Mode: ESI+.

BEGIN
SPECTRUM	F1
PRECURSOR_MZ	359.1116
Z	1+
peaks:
105.032 2
115.999 2
162.066 5 "C10H10O2+•"
163.077 6
165.068 2
196.001 2
212.241 3
226.057 3
237.056 5
238.918 2
245.079 2 "C14H13O4+"
254.057 7 "C15H10O4+•"
260.167 3
270.039 2
270.088 2
271.056 3
285.070 2
287.048 2
290.890 2
298.083 26 "C17H14O5+•"
299.086 6
302.024 3
310.051 2
313.983 2
314.985 3
315.093 4
316.091 2
326.077 17 "C18H14O6+•"
327.080 5
329.100 3 "C18H17O6+ (CH2O lost)"
342.078 2
343.083 5
343.115 2
344.095 7
352.097 2
359.111 100 "precursor"
END
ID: C19H19O7+; most likely C19H18O7 as [M+H]+. No structure assigned. Class: Flavonoids. Estimated probability 0.91. It comes off at 5.6 min.
Ranked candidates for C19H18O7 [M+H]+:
COc1cc(OC)c2c(=O)c(O)c(-c3ccc(OC)c(OC)c3)oc2c1, p=0.32
COc1ccc(-c2oc3c(OC)c(OC)ccc3c(=O)c2O)c(OC)c1, p=0.11
5,7,3'-Trihydroxy-4',5'-dimethoxy-6,8-dimethylflavone, COc1cc(-c2cc(=O)c3c(O)c(C)c(O)c(C)c3o2)cc(O)c1OC, p=0.05
not listed, p=0.52

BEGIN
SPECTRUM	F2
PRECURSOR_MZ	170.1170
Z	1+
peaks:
102.011 5
107.083 7
110.058 8
111.044 100 "C6H7O2+ (C3H9N lost)"
116.987 7
118.946 9
120.947 8
128.073 23
135.113 4
148.019 16
150.193 4
162.012 7
170.118 69 "precursor"
END
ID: Composition C9H16NO2+; not identified further. Estimated probability 0.97. It comes off at 2.7 min.

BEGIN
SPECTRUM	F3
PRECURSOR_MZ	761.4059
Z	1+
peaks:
144.999 1
215.069 1
216.030 1
218.091 1
239.066 1
241.230 1
243.072 2
245.079 2
255.017 1
257.081 9 "C15H13O4+"
258.079 2
259.097 2
265.982 2
271.093 6
272.104 3
297.110 2
313.144 100 "C19H21O4+"
313.193 1
313.248 1
314.146 14
315.148 3
331.214 2
343.414 1
344.085 1
365.168 1
380.292 2
381.205 51 "C24H29O4+"
382.212 14 "C24H30O4+•"
383.208 2
385.904 1
398.211 1
403.190 1
432.229 1
459.843 1
512.798 1
567.776 1
END
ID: Composition C48H57O8+; not identified further. Estimated probability 0.98. It comes off at 9.4 min.

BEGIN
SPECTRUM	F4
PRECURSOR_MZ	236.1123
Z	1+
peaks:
96.088 2
105.032 2
110.978 2
115.073 4
119.032 7
127.072 2
131.003 3
159.032 3
159.065 100 "C7H11O4+ (C2H7NO2 lost)"
160.045 2
160.069 13
165.126 3
184.068 3
188.052 3
189.132 5
191.010 3
198.018 2
203.062 1
212.977 5
216.934 2
218.972 4
219.089 3
227.062 4
233.025 3
236.112 13 "precursor"
END
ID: Composition C9H18NO6+; not identified further. Estimated probability 0.94. It comes off at 2.4 min.
Ranked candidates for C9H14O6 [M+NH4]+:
triacetin, CC(=O)OCC(COC(C)=O)OC(C)=O, p=0.30
not listed, p=0.70

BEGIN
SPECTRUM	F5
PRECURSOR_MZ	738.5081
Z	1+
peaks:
93.070 6 "C7H9+"
112.086 5
119.089 5
123.120 5
138.140 5
147.112 5
149.132 6 "C11H17+"
151.104 5
159.116 12 "C12H15+"
193.153 5
209.121 5
215.180 8 "C16H23+"
237.014 5
263.249 5
304.266 5
388.004 6
402.827 7
405.096 5
429.374 5 "C29H49O2+"
430.409 6
458.039 7
466.952 8
520.483 7 "C30H67NO3P+"
573.995 10
590.890 5
597.490 100
598.491 51 "C39H66O4+•"
599.502 10 "C39H67O4+"
676.633 5
692.586 8
726.466 6
735.034 6
735.441 7
736.491 65
736.996 28
738.502 62 "precursor"
END
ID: Lipid: PE 36:5 (C41H72NO8P, [M+H]+). Only the total of carbons and double bonds is known. It comes off at 12.0 min.

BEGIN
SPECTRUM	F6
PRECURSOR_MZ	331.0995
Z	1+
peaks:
87.050 1
105.033 19 "C7H5O+"
105.075 2
106.035 2
116.989 2
137.056 2 "C6H10NaO2+"
144.095 2
149.059 6 "C9H9O2+"
151.044 2
151.109 4 "C8H16NaO+"
165.041 2
167.068 2 "C7H12NaO3+"
176.998 1
177.054 2 "C10H9O3+"
186.998 1
188.996 1
193.032 2 "C4H10NaO7+"
196.068 2
201.003 1
221.092 1
229.058 2
234.089 1
257.019 2
279.020 1
285.036 1
285.172 2
287.114 8
297.058 5
299.048 2
309.083 1
311.109 6
312.100 3
315.095 2
321.073 2
329.163 1
331.099 100 "precursor"
END
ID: C12H20NaO9+; most likely C12H20O9 as [M+Na]+. No structure assigned. This ion alone may not settle the call. Estimated probability 0.90. It comes off at 1.4 min.

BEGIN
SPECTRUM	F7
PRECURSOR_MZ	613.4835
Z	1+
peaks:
81.070 3 "C6H9+"
93.070 1 "C7H9+"
95.086 3 "C7H11+"
109.101 2 "C8H13+"
119.085 3 "C9H11+"
121.102 4 "C9H13+"
123.116 3 "C9H15+"
131.085 3 "C10H11+"
133.102 4 "C10H13+"
135.117 4 "C10H15+"
137.134 2
145.101 3 "C11H13+"
147.115 3
149.133 3 "C11H17+"
159.116 2 "C12H15+"
161.133 2 "C12H17+"
171.117 2 "C13H15+"
173.132 3 "C13H17+"
175.150 2
187.148 3 "C14H19+"
189.163 1 "C14H21+"
241.196 2 "C18H25+"
243.211 2 "C18H27+"
259.204 5 "C18H27O+"
261.221 6 "C18H29O+"
333.241 3 "C21H33O3+"
335.259 16 "C21H35O3+"
336.261 4
337.273 6 "C21H37O3+"
347.267 1
503.370 2 "C31H51O5+"
521.438 2
529.391 1
595.471 8 "C39H63O4+ (H2O lost)"
596.473 4
613.483 100 "precursor"
END
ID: Composition C39H65O5+; not identified further. Class: Glycerolipids. Estimated probability 1.00. It comes off at 12.1 min.

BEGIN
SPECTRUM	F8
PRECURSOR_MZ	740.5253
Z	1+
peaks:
80.947 4
95.085 4
97.101 6 "C7H13+"
118.091 5
119.087 5
123.117 4 "C9H15+"
127.080 5
135.115 6
189.161 5
203.181 4
263.188 5
263.231 13
306.279 10 "C20H36NO+"
307.283 7
337.272 6 "C21H37O3+"
365.115 4
441.214 4
453.226 4
510.729 4
574.487 4
595.465 8
596.479 11 "C35H67NO4P+"
596.517 4 "C36H71NO3P+"
599.505 100 "C39H67O4+"
600.507 40
601.498 6
616.507 4
630.406 4
697.467 6
736.517 5
737.027 4
737.461 6
737.496 7
737.834 5
738.478 8
740.525 64 "precursor"
END
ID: Fragments are those of a phosphatidylethanolamine. Mass fits PE 36:4, C41H74NO8P, as [M+H]+. Only the total of carbons and double bonds is known. It comes off at 12.7 min.

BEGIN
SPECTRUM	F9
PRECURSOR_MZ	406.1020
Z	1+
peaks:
97.030 6
98.974 10 "H3O4S+"
101.024 7
121.030 7
127.039 13
137.049 7
153.017 14
177.052 18
182.027 7
219.021 13
243.050 7 "C8H13F2O4S+"
245.041 7
261.050 12
268.041 6 "C12H8F2NO4+"
269.031 8
278.901 7
299.030 6
303.052 6 "C13H12F3NO2S+•"
303.087 17
311.012 7
318.051 6
323.080 8
324.081 5
325.076 24 "C15H16FNO4S+•"
329.065 6 "C15H15F2O4S+ (CH4FN3 lost)"
334.077 8 "C16H15FN2O3S+•"
341.036 9
344.022 8
344.081 6 "C15H15F3N2O2S+•"
359.043 10 "C15H12F3NO4S+•"
362.022 11
377.053 11
387.047 8
395.062 15
404.000 7
406.105 100 "precursor"
END
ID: Best formula C16H18F3N3O4S as [M+H]+; not identified further. It comes off at 2.2 min.

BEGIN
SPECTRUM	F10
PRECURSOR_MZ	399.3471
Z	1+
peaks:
97.100 6
109.109 6
133.975 6
138.067 5
149.141 6
153.127 18 "C10H17O+"
157.130 14
169.187 7
183.038 5
200.973 4
205.009 8
207.162 7
210.968 5
213.188 8
227.201 5 "C14H27O2+"
233.228 8
241.214 6
262.910 7
264.072 10
267.946 6
321.314 38 "C22H41O+ (C2H6O3 lost)"
322.321 7
333.823 16
335.198 5
336.185 4
338.186 6
339.324 100 "C22H43O2+ (C2H4O2 lost)"
340.173 9
340.321 19
341.329 4
351.221 7
376.243 5
387.730 13
390.821 9
397.381 5
399.343 6 "precursor"
END
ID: Composition C24H47O4+; not identified further. Estimated probability 0.98. It comes off at 11.3 min.
Ranked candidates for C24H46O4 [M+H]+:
Dilauroyl peroxide, CCCCCCCCCCCC(=O)OOC(=O)CCCCCCCCCCC, p=0.07
22-acetyloxydocosanoic acid, CC(=O)OCCCCCCCCCCCCCCCCCCCCCC(=O)O, p=0.03
not listed, p=0.90

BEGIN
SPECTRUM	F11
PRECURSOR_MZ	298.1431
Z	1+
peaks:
105.034 11 "C7H5O+"
119.055 3
121.064 32 "C8H9O+"
122.068 5
131.051 3
146.915 4
147.043 48 "C9H7O2+"
148.045 7
152.105 3
154.996 4
156.081 3 "C11H10N+"
158.922 4
165.086 3
171.981 3
173.096 3 "C12H13O+"
175.040 4
178.042 4
178.071 3
178.087 5 "C10H12NO2+"
181.081 3
187.075 3 "C12H11O2+"
189.129 4
197.061 3
204.066 4 "C11H10NO3+ (C7H10 lost)"
222.948 3
231.102 9 "C14H15O3+ (C4H5N lost)"
234.068 3
235.087 5
235.968 3
246.081 3
256.098 3
280.994 3
281.070 3
290.089 5
295.064 3
298.144 100 "precursor"
END
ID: Composition C18H20NO3+; not identified further. Estimated probability 0.98. It comes off at 3.5 min.

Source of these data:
Source: Citrus sinensis
MS platform: maXis 4G
Study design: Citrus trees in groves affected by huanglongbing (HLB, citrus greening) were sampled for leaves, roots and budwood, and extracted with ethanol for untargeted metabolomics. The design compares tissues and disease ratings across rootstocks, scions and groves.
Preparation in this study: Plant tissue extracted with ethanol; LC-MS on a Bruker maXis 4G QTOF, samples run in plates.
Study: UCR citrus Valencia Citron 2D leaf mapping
Tags: citrus, HLB, greening, leaf, orange, citron
Repository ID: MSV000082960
